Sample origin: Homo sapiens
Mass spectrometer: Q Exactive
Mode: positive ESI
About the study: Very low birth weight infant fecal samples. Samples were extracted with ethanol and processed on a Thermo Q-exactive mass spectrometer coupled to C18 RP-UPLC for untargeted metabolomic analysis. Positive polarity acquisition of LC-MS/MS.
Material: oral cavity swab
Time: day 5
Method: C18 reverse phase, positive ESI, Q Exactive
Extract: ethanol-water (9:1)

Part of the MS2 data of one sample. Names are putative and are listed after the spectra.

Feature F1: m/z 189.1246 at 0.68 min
strong (>30%): 86.097 [C5H12N+] 132.102 [C6H14NO2+ (loss of C2H3NO)] 143.118 [C7H15N2O+ (loss of CH2O2)]
medium (5-30%): 67.055 [C5H7+] 81.070 [C6H9+] 83.049 [C5H7O+] 83.086 [C6H11+] 84.960 95.049 [C6H7O+ (loss of C2H10N2O2)] 97.065 [C6H9O+ (loss of C2H8N2O2)] 109.101 111.081 [C7H11O+ (loss of CH6N2O2)] 125.060 [C7H9O2+ (loss of CH8N2O)] 125.096 128.107 [C7H14NO+ (loss of CH3NO2)] 133.106 139.087 [C7H11N2O+ (loss of CH6O2)] 142.123 153.055 153.091 170.117 189.124 [C8H17N2O3+ precursor]
Feature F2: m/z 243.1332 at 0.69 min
strong (>30%): 70.065 [C4H8N+] 84.045 [C4H6NO+] 86.097 [C5H12N+] 87.044 [C4H7O2+] 112.087 132.102 [C6H14NO2+] 197.129 [C10H17N2O2+ (loss of CH2O2)]
medium (5-30%): 84.960 95.049 [C6H7O+] 97.065 [C6H9O+] 98.060 [C5H8NO+] 99.044 [C5H7O2+] 109.065 [C7H9O+] 114.066 123.081 [C8H11O+] 157.017 165.091 [C10H13O2+ (loss of CH6N2O2)] 175.096 [C8H15O4+ (loss of C3H4N2)] 181.086 [C10H13O3+ (loss of CH6N2O)] 189.043 201.043 210.124
Feature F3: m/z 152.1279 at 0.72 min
strong (>30%): 59.050 [C3H7O+ (loss of C3H11NO2)]
medium (5-30%): 79.055 81.070 [C6H9+ (loss of H9NO3)] 89.060 [C4H9O2+ (loss of C2H9NO)] 93.070 95.049 107.086 109.065 110.060 111.044 111.081 117.091 [C6H13O2+ (loss of H2O + NH3)] 125.060 128.019
weak (<5%): 56.965 60.053 95.086 100.025 107.049 111.968 123.081 135.080
Feature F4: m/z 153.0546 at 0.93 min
strong (>30%): 97.065 [C6H9O+ (loss of C2O2)] 109.041 111.044 [C6H7O2+ (loss of C2H2O)] 118.046 125.060 [C7H9O2+ (loss of CO)] 153.055 [C8H9O3+ precursor]
medium (5-30%): 55.018 [C3H3O+ (loss of C5H6O2)] 56.965 79.055 [C6H7+ (loss of C2H2O3)] 81.070 [C6H9+ (loss of C2O3)] 83.049 [C5H7O+ (loss of C3H2O2)] 93.070 95.049 [C6H7O+ (loss of C2H2O2)] 107.049 [C7H7O+ (loss of CH2O2)] 107.086 109.065 [C7H9O+ (loss of CO2)] 111.081 111.969 125.096 131.036 135.081 143.070
Feature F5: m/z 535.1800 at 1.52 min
strong (>30%): 373.126 [C18H22NaO7+] 535.179 [C24H32NaO12+ precursor]
medium (5-30%): 123.044 [C7H7O2+] 139.039 [C7H7O3+] 265.116 299.060 374.130
weak (<5%): 51.964 59.917 83.904 375.683
Feature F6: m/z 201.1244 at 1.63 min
strong (>30%): 95.086 [C7H11+] 140.107 [C8H14NO+ (loss of CH3NO2)] 158.118 [C8H16NO2+ (loss of HNCO)]
medium (5-30%): 56.050 [C3H6N+] 71.049 [C4H7O+] 81.070 [C6H9+] 97.065 [C6H9O+] 97.101 [C7H13+] 99.044 [C5H7O2+] 99.080 [C6H11O+] 123.080 [C8H11O+ (loss of CH6N2O2)] 137.096 141.110 155.107 165.091 183.101
weak (<5%): 55.055 [C4H7+] 93.070 [C7H9+] 122.096 [C8H12N+ (loss of CH5NO3)] 127.075 [C7H11O2+ (loss of C2H6N2O)] 141.092 156.138
Feature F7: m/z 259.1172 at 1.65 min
strong (>30%): 93.070 [C7H9+] 139.075 [C8H11O2+] 167.070 [C9H11O3+ (loss of C3H8O3)] 179.107 [C11H15O2+ (loss of CH4O4)] 201.112 [C10H17O4+ (loss of C2H2O2)] 223.097 [C12H15O4+ (loss of 2 H2O)] 225.112 241.107 [C12H17O5+ (loss of H2O)] 259.117 [C12H19O6+ precursor]
medium (5-30%): 95.049 [C6H7O+] 99.044 [C5H7O2+] 109.065 [C7H9O+] 111.080 [C7H11O+] 121.065 [C8H9O+] 153.091 [C9H13O2+] 165.091 [C10H13O2+ (loss of C2H6O4)] 177.091 [C11H13O2+ (loss of CH6O4)] 185.081 [C9H13O4+ (loss of C3H6O2)] 195.102 [C11H15O3+ (loss of CH2O2 + H2O)] 205.086 [C12H13O3+ (loss of 3 H2O)] 207.102 217.039
Feature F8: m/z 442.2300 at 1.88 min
strong (>30%): 163.112 [C11H15O+] 181.122 [C11H17O2+] 191.107 [C12H15O2+] 209.117 [C12H17O3+] 227.128 [C12H19O4+] 245.138 [C12H21O5+] 263.149 [C12H23O6+]
medium (5-30%): 81.070 [C6H9+] 107.086 [C8H11+] 121.101 [C9H13+] 135.117 [C10H15+] 145.101 [C11H13+] 153.091 [C9H13O2+] 164.115 167.107 [C10H15O2+] 169.086 [C9H13O3+] 182.126 185.117 [C10H17O3+] 210.120 228.131 246.142 264.152
Feature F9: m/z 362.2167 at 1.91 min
strong (>30%): 57.070 [C4H9+] 70.065 83.050 [C5H7O+] 95.049 [C6H7O+] 95.086 [C7H11+] 97.065 [C6H9O+] 99.044 [C5H7O2+] 109.065 [C7H9O+] 123.080 [C8H11O+] 125.060 [C7H9O2+] 141.091 [C8H13O2+] 151.076 [C9H11O2+] 153.092 [C9H13O2+] 163.075 [C10H11O2+] 165.091 [C10H13O2+] 167.070 [C9H11O3+] 181.049 [C9H9O4+] 183.102 [C10H15O3+] 281.139 [C15H21O5+ (loss of C2H11NO2)] 281.175 [C16H25O4+ (loss of CH7NO3)] 291.158 [C17H23O4+ (loss of H9NO3)] 309.169 [C17H25O5+ (loss of 2 H2O + NH3)]
Feature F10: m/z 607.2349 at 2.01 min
strong (>30%): 189.052 [C9H10NaO3+] 445.183 [C22H30NaO8+] 607.236 [C28H40NaO13+ precursor]
medium (5-30%): 87.044 [C4H7O2+] 89.060 [C4H9O2+] 190.059 323.146 [C15H24NaO6+] 444.177 446.189
weak (<5%): 133.086 [C6H13O3+] 136.076 151.039 181.050 [C9H9O4+] 185.042 [C6H10NaO5+] 267.157 [C13H24NaO4+] 307.116 321.131 429.151 [C21H26NaO8+]
Feature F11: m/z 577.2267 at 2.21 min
strong (>30%): 577.226 [C27H38NaO12+ precursor]
medium (5-30%): 151.039 [C8H7O3+] 267.157 [C13H24NaO4+]
weak (<5%): 85.029 [C4H5O2+] 87.044 [C4H7O2+] 89.060 [C4H9O2+] 123.044 [C7H7O2+] 133.086 [C6H13O3+] 163.112 [C11H15O+] 167.070 [C9H11O3+] 173.096 [C12H13O+] 181.049 [C9H9O4+] 189.052 [C9H10NaO3+] 243.083 [C9H16NaO6+] 261.043 261.110 293.135 [C14H22NaO5+] 301.095 304.060 316.062 333.130 [C16H22NaO6+] 445.186
Feature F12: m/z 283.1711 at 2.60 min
strong (>30%): 107.049 [C7H7O+]
medium (5-30%): 99.044 [C5H7O2+] 108.052 133.065 [C9H9O+] 147.080 [C10H11O+] 189.127 [C13H17O+ (loss of C6H6O)] 247.133 265.143
weak (<5%): 85.065 93.070 [C7H9+] 101.060 109.065 123.080 137.096 165.091 183.102 205.122 212.079 223.133 259.085 266.147 283.175

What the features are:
F1 (189.1246): Likely formula C8H16N2O3 ([M+H]+, ion C8H17N2O3+). Likely class: Carboxylic acids and derivatives.
Candidates for C8H16N2O3 [M+H]+, with the chance of each: Gly-Leu, CC(C)CC(NC(=O)CN)C(=O)O, p=46%; not listed, p=54%
F2 (243.1332): Likely formula C11H18N2O4 ([M+H]+, ion C11H19N2O4+).
Candidates for C11H18N2O4 [M+H]+, with the chance of each: Pyroglutamylleucine, CC(C)CC(NC(=O)C1CCC(=O)N1)C(=O)O, p=16%; PyroglutamylIsoleucine, CCC(C)C(NC(=O)C1CCC(=O)N1)C(=O)O, p=4%; not listed, p=80%
F3 (152.1279): Likely formula C6H14O3 ([M+NH4]+, ion C6H18NO3+). Likely class: Organooxygen compounds.
F4 (153.0546): The ion is C8H9O3+.
F5 (535.1800): Likely formula C24H32O12 ([M+Na]+, ion C24H32NaO12+).
F6 (201.1244): The ion is C9H17N2O3+.
F7 (259.1172): C12H19O6+ fits the precursor and fragments; [M+H]+ of C12H18O6. Structure not assigned.
F8 (442.2300): Likely formula C18H32O11 ([M+NH4]+, ion C18H36NO11+).
F9 (362.2167): The ion is C17H32NO7+.
F10 (607.2349): Likely formula C28H40O13 ([M+Na]+, ion C28H40NaO13+). Likely class: Lignan glycosides.
Candidates for C28H40O13 [M+Na]+, with the chance of each: COc1cc(CC(CO)C(CO)Cc2cc(OC)c(OC3OC(CO)C(O)C(O)C3O)c(OC)c2)cc(OC)c1O, p=45%; COCC(Cc1cc(OC)c(O)c(OC)c1)C(COC1OC(CO)C(O)C(O)C1O)Cc1cc(O)c(O)c(OC)c1, p=4%; COc1cc(CC(CO)C(COC2OC(CO)C(O)C(O)C2O)Cc2cc(OC)c(O)c(OC)c2)cc(OC)c1O, p=3%; not listed, p=48%
F11 (577.2267): Likely formula C27H38O12 ([M+Na]+, ion C27H38NaO12+).
Candidates for C27H38O12 [M+Na]+, with the chance of each: Ssioriside, COc1cc(CC(CO)C(COC2OCC(O)C(O)C2O)Cc2cc(OC)c(O)c(OC)c2)cc(OC)c1O, p=33%; not listed, p=67%
F12 (283.1711): The ion is C19H23O2+.
Candidates for C19H24O3 [M+H-H2O]+, with the chance of each: Centrolobol, Oc1ccc(CCCCC(O)CCc2ccc(O)cc2)cc1, p=10%; not listed, p=90%
